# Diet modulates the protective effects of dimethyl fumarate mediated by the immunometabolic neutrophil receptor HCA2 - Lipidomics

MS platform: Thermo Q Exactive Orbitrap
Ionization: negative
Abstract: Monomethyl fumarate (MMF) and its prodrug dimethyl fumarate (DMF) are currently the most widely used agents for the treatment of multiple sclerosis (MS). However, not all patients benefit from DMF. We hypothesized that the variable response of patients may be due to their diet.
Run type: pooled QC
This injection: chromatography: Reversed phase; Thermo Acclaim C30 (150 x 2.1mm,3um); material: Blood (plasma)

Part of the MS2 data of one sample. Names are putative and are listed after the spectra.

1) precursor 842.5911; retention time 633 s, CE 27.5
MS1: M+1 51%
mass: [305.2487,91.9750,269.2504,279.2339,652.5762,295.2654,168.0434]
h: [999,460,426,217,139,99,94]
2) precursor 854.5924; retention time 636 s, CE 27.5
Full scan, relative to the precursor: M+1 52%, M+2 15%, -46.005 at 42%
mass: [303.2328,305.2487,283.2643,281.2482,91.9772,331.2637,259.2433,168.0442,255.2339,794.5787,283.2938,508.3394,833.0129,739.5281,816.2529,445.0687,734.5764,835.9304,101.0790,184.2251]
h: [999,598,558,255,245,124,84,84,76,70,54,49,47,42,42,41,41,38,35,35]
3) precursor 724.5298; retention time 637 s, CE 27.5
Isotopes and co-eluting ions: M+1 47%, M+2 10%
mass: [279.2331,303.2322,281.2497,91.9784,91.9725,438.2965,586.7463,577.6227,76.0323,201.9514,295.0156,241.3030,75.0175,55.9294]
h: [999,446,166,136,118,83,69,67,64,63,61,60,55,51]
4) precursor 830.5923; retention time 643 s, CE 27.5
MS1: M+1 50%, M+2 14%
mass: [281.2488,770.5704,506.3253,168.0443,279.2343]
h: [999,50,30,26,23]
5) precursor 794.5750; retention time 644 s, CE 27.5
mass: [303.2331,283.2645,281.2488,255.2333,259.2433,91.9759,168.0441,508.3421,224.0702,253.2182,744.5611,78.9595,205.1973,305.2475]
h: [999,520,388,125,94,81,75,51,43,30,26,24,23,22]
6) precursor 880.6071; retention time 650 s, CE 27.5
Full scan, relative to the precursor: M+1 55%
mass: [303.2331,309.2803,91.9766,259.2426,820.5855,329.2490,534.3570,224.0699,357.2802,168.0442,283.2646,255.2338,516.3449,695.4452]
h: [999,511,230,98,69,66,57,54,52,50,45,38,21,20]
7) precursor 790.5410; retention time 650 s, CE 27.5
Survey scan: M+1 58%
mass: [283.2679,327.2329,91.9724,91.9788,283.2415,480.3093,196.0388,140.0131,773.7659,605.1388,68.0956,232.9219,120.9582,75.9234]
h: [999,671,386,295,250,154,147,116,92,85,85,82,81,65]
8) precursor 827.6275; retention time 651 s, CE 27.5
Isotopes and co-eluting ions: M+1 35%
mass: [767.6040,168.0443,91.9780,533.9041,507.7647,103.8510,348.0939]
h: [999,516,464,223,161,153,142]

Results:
1 (842.5911): Ion formula probably C46H85NO10P-.
Fragment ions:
- 168.0434: C4H11NO4P-
- 269.2504: C17H33O2-
- 279.2339: C18H31O2-
- 295.2654: C19H35O2-
- 305.2487: C20H33O2-
2 (854.5924): PC 38:4, C46H84NO8P, [M+HCOO]-; phosphatidylcholine by its class-specific fragments.
Fragment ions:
- 168.0442: C4H11NO4P-
- 255.2339: C16H31O2-
- 259.2433: C19H31-
- 281.2482: C18H33O2-
- 283.2643: C18H35O2-
- 303.2328: C20H31O2-
- 305.2487: C20H33O2-
- 331.2637: C22H35O2-
- 508.3394: C25H51NO7P-
- 739.5281: C42H76O8P-
3 (724.5298): C41H75NO7P-; most likely C41H76NO7P as [M-H]-. No structure assigned. Class: Glycerophospholipids.
Fragment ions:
- 279.2331: C18H31O2-
- 281.2497: C18H33O2-
- 303.2322: C20H31O2-
4 (830.5923): Level 3: PC 18:1_18:1 | C44H84NO8P | [M+HCOO]-.
Fragment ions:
- 281.2488: C18H33O2-
- 770.5704: C43H81NO8P- (C2H4O2 lost)
5 (794.5750): Composition C45H81NO8P-; not identified further. Class: Glycerophospholipids. (p = 0.98).
Fragment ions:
- 168.0441: C4H11NO4P-
- 224.0702: C7H15NO5P-
- 255.2333: C16H31O2-
- 259.2433: C19H31-
- 281.2488: C18H33O2-
- 283.2645: C18H35O2-
- 303.2331: C20H31O2-
- 508.3421: C25H51NO7P-
6 (880.6071): [M+HCOO]- of PC 20:1_20:4, C48H86NO8P (rule-based lipid annotation).
Fragment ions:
- 168.0442: C4H11NO4P-
- 224.0699: C7H15NO5P-
- 259.2426: C19H31-
- 283.2646: C18H35O2-
- 303.2331: C20H31O2-
- 309.2803: C20H37O2-
- 329.2490: C22H33O2-
- 357.2802: C24H37O2-
- 534.3570: C27H53NO7P-
- 820.5855: C47H83NO8P- (C2H4O2 lost)
7 (790.5410): Fragments are those of a phosphatidylethanolamine. Mass fits PE 18:0_22:6, C45H78NO8P, as [M-H]-.
Fragment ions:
- 140.0131: C2H7NO4P-
- 196.0388: C5H11NO5P-
- 480.3093: C23H47NO7P-
8 (827.6275): SM 40:3;O2, C45H87N2O6P, [M+HCOO]-; sphingomyelin by its class-specific fragments.
Fragment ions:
- 168.0443: C4H11NO4P-
